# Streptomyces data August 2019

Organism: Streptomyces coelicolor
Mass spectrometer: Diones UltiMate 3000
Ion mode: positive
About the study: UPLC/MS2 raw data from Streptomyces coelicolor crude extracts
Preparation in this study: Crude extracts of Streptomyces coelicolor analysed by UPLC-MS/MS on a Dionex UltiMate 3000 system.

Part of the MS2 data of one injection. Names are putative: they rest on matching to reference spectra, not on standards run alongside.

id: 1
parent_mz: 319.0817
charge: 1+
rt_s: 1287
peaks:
m=301.0696 h=15 <C16H13O6+ (H2O lost)>,
m=259.0593 h=100 <C14H11O5+ (C2H4O2 lost)>,
m=193.0491 h=6 <C10H9O4+ (piece *C1(O)CC(=O)c2c(C)cc(O)cc2O1)>,
m=191.0697 h=9 <C11H11O3+ (C5H4O4 lost)>,
m=153.0177 h=5 <C7H5O4+ (C9H10O3 lost)>,
m=151.0386 h=39 <C8H7O3+ (C8H8O4 lost)>,
m=127.0388 h=12 <C6H7O3+ (piece *Cc1cc(=O)cc(O)o1)>
Call: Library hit: Octoketide 4b; C16H14O7; [M+H]+; Cc1cc(O)cc2c1C(=O)CC(O)(Cc1cc(=O)cc(O)o1)O2.

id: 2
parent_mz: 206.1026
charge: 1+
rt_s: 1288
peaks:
m=206.1019 h=37 <C8H16NO5+ precursor>,
m=160.0964 h=86 <C7H14NO3+ (CH2O2 lost)>,
m=146.0595 h=21,
m=134.0811 h=4 <C5H12NO3+ (C3H4O2 lost)>,
m=88.0761 h=16 <C4H10NO+ (C4H6O4 lost)>,
m=73.0291 h=100 <C3H5O2+ (C5H11NO3 lost)>
Call: Likely formula C8H15NO5 ([M+H]+, ion C8H16NO5+). Likely class: Carboxylic acids and derivatives.
Structure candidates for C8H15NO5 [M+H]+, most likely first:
- O=COCCN(CCO)CCOC=O (in silico): 0.12
- none of these: 0.88

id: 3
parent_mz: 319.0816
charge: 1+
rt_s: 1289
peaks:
m=301.0700 h=14 <C16H13O6+ (H2O lost)>,
m=259.0593 h=100 <C14H11O5+ (C2H4O2 lost)>,
m=193.0492 h=7 <C10H9O4+ (piece *C1(O)CC(=O)c2c(C)cc(O)cc2O1)>,
m=191.0699 h=10 <C11H11O3+ (C5H4O4 lost)>,
m=153.0179 h=5 <C7H5O4+ (C9H10O3 lost)>,
m=151.0385 h=39 <C8H7O3+ (C8H8O4 lost)>,
m=127.0388 h=9 <C6H7O3+ (piece *Cc1cc(=O)cc(O)o1)>,
m=111.0079 h=4 <C5H3O3+ (piece *c1cc(=O)cc(O)o1)>
Call: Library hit: Octoketide 4b; C16H14O7; [M+H]+; Cc1cc(O)cc2c1C(=O)CC(O)(Cc1cc(=O)cc(O)o1)O2.

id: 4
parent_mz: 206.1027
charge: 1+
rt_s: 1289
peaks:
m=206.1019 h=46 <C8H16NO5+ precursor>,
m=160.0963 h=83 <C7H14NO3+ (CH2O2 lost)>,
m=146.0596 h=26,
m=114.0914 h=12 <C6H12NO+ (C2H4O4 lost)>,
m=88.0763 h=17 <C4H10NO+ (C4H6O4 lost)>,
m=73.0291 h=100 <C3H5O2+ (C5H11NO3 lost)>
Call: Likely formula C8H15NO5 ([M+H]+, ion C8H16NO5+).
Structure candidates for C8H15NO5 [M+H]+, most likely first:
- O=COCCN(CCO)CCOC=O (in silico): 0.12
- none of these: 0.88

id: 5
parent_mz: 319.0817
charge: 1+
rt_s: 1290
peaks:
m=301.0701 h=12 <C16H13O6+ (H2O lost)>,
m=259.0594 h=100 <C14H11O5+ (C2H4O2 lost)>,
m=217.0488 h=4 <C12H9O4+ (C4H6O3 lost)>,
m=193.0497 h=5 <C10H9O4+ (piece *C1(O)CC(=O)c2c(C)cc(O)cc2O1)>,
m=191.0697 h=10 <C11H11O3+ (C5H4O4 lost)>,
m=151.0386 h=41 <C8H7O3+ (C8H8O4 lost)>,
m=127.0389 h=11 <C6H7O3+ (piece *Cc1cc(=O)cc(O)o1)>
Call: C16H14O7, seen as [M+H]+. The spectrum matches Octoketide 4b, c1c(O)oc(CC2(O)CC(=O)c3c(C)cc(O)cc3O2)cc1=O (MSI level 2).

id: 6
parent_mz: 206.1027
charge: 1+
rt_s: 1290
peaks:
m=206.1016 h=44 <C8H16NO5+ precursor>,
m=160.0965 h=89 <C7H14NO3+ (CH2O2 lost)>,
m=146.0598 h=21,
m=114.0913 h=10 <C6H12NO+ (C2H4O4 lost)>,
m=88.0761 h=14 <C4H10NO+ (C4H6O4 lost)>,
m=73.0291 h=100 <C3H5O2+ (C5H11NO3 lost)>
Call: Likely formula C8H15NO5 ([M+H]+, ion C8H16NO5+).
Structure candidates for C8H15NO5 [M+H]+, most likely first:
- O=COCCN(CCO)CCOC=O (in silico): 0.12
- none of these: 0.88

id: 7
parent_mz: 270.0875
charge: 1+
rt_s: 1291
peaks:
m=270.0870 h=10 <C14H12N3O3+ precursor>,
m=224.0843 h=5,
m=213.0652 h=100 <C12H9N2O2+ (C2H3NO lost)>,
m=185.0703 h=43 <C11H9N2O+ (C3H3NO2 lost)>,
m=176.8682 h=5,
m=85.0472 h=4
Call: Likely formula C14H11N3O3 ([M+H]+, ion C14H12N3O3+).
Structure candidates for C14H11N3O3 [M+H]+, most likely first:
- O=C(O)CNC(=O)c1cc2c(cn1)[nH]c1ccccc12 (in silico): 0.14
- none of these: 0.86

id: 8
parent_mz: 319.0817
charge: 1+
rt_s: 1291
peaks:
m=301.0698 h=14 <C16H13O6+ (H2O lost)>,
m=259.0593 h=100 <C14H11O5+ (C2H4O2 lost)>,
m=217.0488 h=5 <C12H9O4+ (C4H6O3 lost)>,
m=193.0490 h=7 <C10H9O4+ (piece *C1(O)CC(=O)c2c(C)cc(O)cc2O1)>,
m=191.0697 h=10 <C11H11O3+ (C5H4O4 lost)>,
m=153.0174 h=5 <C7H5O4+ (C9H10O3 lost)>,
m=151.0387 h=39 <C8H7O3+ (C8H8O4 lost)>,
m=127.0389 h=11 <C6H7O3+ (piece *Cc1cc(=O)cc(O)o1)>,
m=111.0078 h=4 <C5H3O3+ (piece *c1cc(=O)cc(O)o1)>
Call: [M+H]+, C16H14O7, Cc1cc(O)cc2c1C(=O)CC(O)(Cc1cc(=O)cc(O)o1)O2, Octoketide 4b [level 2]

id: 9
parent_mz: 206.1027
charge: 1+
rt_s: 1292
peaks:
m=206.1014 h=39 <C8H16NO5+ precursor>,
m=160.0963 h=72 <C7H14NO3+ (CH2O2 lost)>,
m=146.0599 h=16,
m=134.0810 h=4 <C5H12NO3+ (C3H4O2 lost)>,
m=114.0913 h=10 <C6H12NO+ (C2H4O4 lost)>,
m=88.0761 h=11 <C4H10NO+ (C4H6O4 lost)>,
m=73.0291 h=100 <C3H5O2+ (C5H11NO3 lost)>
Call: Likely formula C8H15NO5 ([M+H]+, ion C8H16NO5+).
Structure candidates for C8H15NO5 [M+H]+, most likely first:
- O=COCCN(CCO)CCOC=O (in silico): 0.12
- none of these: 0.88

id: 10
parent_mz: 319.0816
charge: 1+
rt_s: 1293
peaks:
m=301.0699 h=13 <C16H13O6+ (H2O lost)>,
m=259.0594 h=100 <C14H11O5+ (C2H4O2 lost)>,
m=217.0489 h=5 <C12H9O4+ (C4H6O3 lost)>,
m=193.0491 h=8 <C10H9O4+ (piece *C1(O)CC(=O)c2c(C)cc(O)cc2O1)>,
m=191.0695 h=11 <C11H11O3+ (C5H4O4 lost)>,
m=153.0178 h=5 <C7H5O4+ (C9H10O3 lost)>,
m=151.0386 h=42 <C8H7O3+ (C8H8O4 lost)>,
m=127.0390 h=11 <C6H7O3+ (piece *Cc1cc(=O)cc(O)o1)>
Call: Level 2: Octoketide 4b | C16H14O7 | [M+H]+ | Cc1cc(O)cc2c1C(=O)CC(O)(Cc1cc(=O)cc(O)o1)O2

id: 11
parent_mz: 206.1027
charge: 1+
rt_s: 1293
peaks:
m=206.1019 h=47 <C8H16NO5+ precursor>,
m=160.0963 h=79 <C7H14NO3+ (CH2O2 lost)>,
m=146.0596 h=14,
m=134.0809 h=5 <C5H12NO3+ (C3H4O2 lost)>,
m=114.0917 h=10 <C6H12NO+ (C2H4O4 lost)>,
m=88.0761 h=13 <C4H10NO+ (C4H6O4 lost)>,
m=73.0291 h=100 <C3H5O2+ (C5H11NO3 lost)>
Call: Likely formula C8H15NO5 ([M+H]+, ion C8H16NO5+). Likely class: Carboxylic acids and derivatives.
Structure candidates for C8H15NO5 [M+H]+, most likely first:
- O=COCCN(CCO)CCOC=O (in silico): 0.12
- none of these: 0.88

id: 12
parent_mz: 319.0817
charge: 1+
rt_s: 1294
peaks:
m=301.0699 h=12 <C16H13O6+ (H2O lost)>,
m=259.0594 h=100 <C14H11O5+ (C2H4O2 lost)>,
m=217.0476 h=4 <C12H9O4+ (C4H6O3 lost)>,
m=193.0490 h=8 <C10H9O4+ (piece *C1(O)CC(=O)c2c(C)cc(O)cc2O1)>,
m=191.0699 h=10 <C11H11O3+ (C5H4O4 lost)>,
m=153.0180 h=5 <C7H5O4+ (C9H10O3 lost)>,
m=151.0386 h=40 <C8H7O3+ (C8H8O4 lost)>,
m=127.0388 h=11 <C6H7O3+ (piece *Cc1cc(=O)cc(O)o1)>
Call: Putatively Octoketide 4b (C16H14O7, [M+H]+): Cc1cc(O)cc2c1C(=O)CC(O)(Cc1cc(=O)cc(O)o1)O2
